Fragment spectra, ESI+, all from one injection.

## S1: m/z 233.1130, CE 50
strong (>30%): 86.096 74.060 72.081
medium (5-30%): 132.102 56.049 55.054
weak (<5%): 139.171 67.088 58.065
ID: C9H17N2O5+; most likely C9H16N2O5 as [M+H]+. No structure assigned. Confidence 0.98. Observed at 610 s.
Peak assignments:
- 55.054 C4H7+
- 56.049 C3H6N+
- 58.065 C3H8N+
- 72.081 C4H10N+
- 74.060 C3H8NO+
- 86.096 C5H12N+
- 132.102 C6H14NO2+

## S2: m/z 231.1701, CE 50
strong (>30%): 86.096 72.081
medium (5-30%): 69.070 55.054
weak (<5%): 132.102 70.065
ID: [M+H]+ of ValylIsoleucine (C11H22N2O3); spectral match. CCC(C)C(NC(=O)C(N)C(C)C)C(=O)O Stereochemistry is not determined. Observed at 610 s.
Peak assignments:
- 55.054 C4H7+
- 70.065 C4H8N+
- 72.081 C4H10N+
- 86.096 C5H12N+
- 132.102 C6H14NO2+ (C5H9NO lost)

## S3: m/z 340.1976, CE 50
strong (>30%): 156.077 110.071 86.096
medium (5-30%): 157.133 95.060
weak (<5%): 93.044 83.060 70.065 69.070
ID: C15H26N5O4+; most likely C15H25N5O4 as [M+H]+. No structure assigned. Likely class: Polypeptides. Confidence 1.00. Observed at 610 s.
Candidates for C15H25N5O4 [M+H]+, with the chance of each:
- CCC(C)C(NC(=O)C(C)N)C(=O)NC(Cc1cnc[nH]1)C(=O)O, p=46%
- CC(C)CC(NC(=O)C(C)N)C(=O)NC(Cc1cnc[nH]1)C(=O)O, p=5%
- not listed, p=49%
Peak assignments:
- 83.060 C4H7N2+
- 86.096 C5H12N+
- 95.060 C5H7N2+
- 110.071 C5H8N3+
- 156.077 C6H10N3O2+
- 157.133 C8H17N2O+

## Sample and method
Organism or sample type: Escherichia coli
Acquired on: Thermo Orbitrap Exploris 240
Dose: 4x MIC
Strain: clinical isolate
Time: 0 h
Material: culture supernatant
Study: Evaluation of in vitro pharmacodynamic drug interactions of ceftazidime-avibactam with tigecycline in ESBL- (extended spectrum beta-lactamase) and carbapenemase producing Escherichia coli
